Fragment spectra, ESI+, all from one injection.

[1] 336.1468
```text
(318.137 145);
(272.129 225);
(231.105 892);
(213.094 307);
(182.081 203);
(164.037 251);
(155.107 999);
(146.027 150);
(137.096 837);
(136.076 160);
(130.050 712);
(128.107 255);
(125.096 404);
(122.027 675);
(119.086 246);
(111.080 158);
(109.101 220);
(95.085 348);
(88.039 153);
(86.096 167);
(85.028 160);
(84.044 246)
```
Formula C14H25NO6S ([M+H]+), rings plus double bonds: 3. No structure assigned. RT 2.8 min.
Annotated peaks: 84.044 C4H6NO+; 85.028 C4H5O2+; 86.096 C5H12N+; 88.039 C3H6NO2+; 95.085 C7H11+; 109.101 C8H13+; 111.080 C7H11O+; 119.086 C9H11+; 122.027 C3H8NO2S+; 125.096 C8H13O+; 128.107 C7H14NO+; 130.050 C5H8NO3+; 136.076 C8H10NO+; 137.096 C9H13O+; 146.027 C5H8NO2S+; 155.107 C9H15O2+; 164.037 C5H10NO3S+; 182.081 C9H12NO3+; 213.094 C11H17O2S+; 231.105 C11H19O3S+; 318.137 C14H24NO5S+ (loss of H2O)

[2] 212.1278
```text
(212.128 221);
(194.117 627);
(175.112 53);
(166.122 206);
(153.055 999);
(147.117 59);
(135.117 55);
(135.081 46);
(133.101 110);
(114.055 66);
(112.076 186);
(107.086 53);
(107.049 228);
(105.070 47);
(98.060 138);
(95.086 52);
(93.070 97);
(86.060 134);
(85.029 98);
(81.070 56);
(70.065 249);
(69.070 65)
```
The ion is C11H18NO3+. RT 2.9 min.
Annotated peaks: 69.070 C5H9+; 70.065 C4H8N+; 81.070 C6H9+; 85.029 C4H5O2+; 86.060 C4H8NO+; 93.070 C7H9+; 95.086 C7H11+; 98.060 C5H8NO+; 105.070 C8H9+; 107.049 C7H7O+; 107.086 C8H11+; 112.076 C6H10NO+; 114.055 C5H8NO2+ (loss of C6H10O); 133.101 C10H13+ (loss of CH5NO3); 135.081 C9H11O+ (loss of C2H7NO2); 135.117 C10H15+ (loss of CH3NO3); 153.055 C8H9O3+ (loss of C3H9N); 166.122 C10H16NO+ (loss of CH2O2); 194.117 C11H16NO2+ (loss of H2O); 212.128 C11H18NO3+ precursor

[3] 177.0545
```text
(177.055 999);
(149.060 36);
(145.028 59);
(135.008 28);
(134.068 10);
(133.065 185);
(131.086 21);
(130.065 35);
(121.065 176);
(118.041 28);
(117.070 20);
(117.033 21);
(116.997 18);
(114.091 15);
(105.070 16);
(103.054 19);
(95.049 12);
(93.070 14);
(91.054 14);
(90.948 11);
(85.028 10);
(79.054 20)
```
The ion is C10H9O3+. RT 2.9 min.
Annotated peaks: 79.054 C6H7+ (loss of C4H2O3); 85.028 C4H5O2+ (loss of C6H4O); 91.054 C7H7+ (loss of C3H2O3); 93.070 C7H9+ (loss of C3O3); 95.049 C6H7O+ (loss of C4H2O2); 103.054 C8H7+ (loss of C2H2O3); 105.070 C8H9+ (loss of C2O3); 117.033 C8H5O+ (loss of C2H4O2); 118.041 C8H6O+•; 121.065 C8H9O+ (loss of C2O2); 133.065 C9H9O+ (loss of CO2); 145.028 C9H5O2+ (loss of CH4O); 149.060 C9H9O2+ (loss of CO); 177.055 C10H9O3+ precursor

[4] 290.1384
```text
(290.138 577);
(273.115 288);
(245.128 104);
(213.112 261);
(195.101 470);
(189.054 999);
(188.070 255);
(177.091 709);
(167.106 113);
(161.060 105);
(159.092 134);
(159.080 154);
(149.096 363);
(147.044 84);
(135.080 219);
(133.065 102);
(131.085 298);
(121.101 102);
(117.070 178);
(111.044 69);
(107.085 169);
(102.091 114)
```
The ion is C16H20NO4+. RT 2.9 min.
Annotated peaks: 102.091 C5H12NO+; 107.085 C8H11+; 111.044 C6H7O2+; 117.070 C9H9+; 121.101 C9H13+; 131.085 C10H11+; 133.065 C9H9O+; 135.080 C9H11O+; 147.044 C9H7O2+; 149.096 C10H13O+; 159.080 C11H11O+; 161.060 C10H9O2+; 167.106 C10H15O2+; 177.091 C11H13O2+; 188.070 C11H10NO2+; 189.054 C11H9O3+; 195.101 C11H15O3+ (loss of C5H5NO); 213.112 C11H17O4+ (loss of C5H3N); 290.138 C16H20NO4+ precursor

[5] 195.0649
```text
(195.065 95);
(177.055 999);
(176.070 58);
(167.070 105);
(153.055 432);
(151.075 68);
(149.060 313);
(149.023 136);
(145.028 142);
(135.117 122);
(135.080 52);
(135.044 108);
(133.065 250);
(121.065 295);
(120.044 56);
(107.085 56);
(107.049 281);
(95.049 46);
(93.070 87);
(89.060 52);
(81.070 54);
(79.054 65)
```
The ion is C10H11O4+. RT 2.9 min.
Annotated peaks: 79.054 C6H7+; 81.070 C6H9+; 93.070 C7H9+; 95.049 C6H7O+; 107.049 C7H7O+ (loss of C3H4O3); 107.085 C8H11+ (loss of C2O4); 121.065 C8H9O+ (loss of C2H2O3); 133.065 C9H9O+ (loss of CH2O3); 135.044 C8H7O2+ (loss of C2H4O2); 145.028 C9H5O2+ (loss of CH6O2); 149.023 C8H5O3+ (loss of C2H6O); 149.060 C9H9O2+ (loss of CH2O2); 151.075 C9H11O2+ (loss of CO2); 153.055 C8H9O3+ (loss of C2H2O); 167.070 C9H11O3+ (loss of CO); 177.055 C10H9O3+ (loss of H2O); 195.065 C10H11O4+ precursor

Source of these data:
Source: Homo sapiens
Instrument: Q Exactive
Preparation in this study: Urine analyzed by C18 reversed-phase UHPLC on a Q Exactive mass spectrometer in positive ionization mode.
Clinical group: healthy
Material: urine
Method: C18 RP-UHPLC positive mode, Q Exactive
Dataset: SEED Grants - - Urine
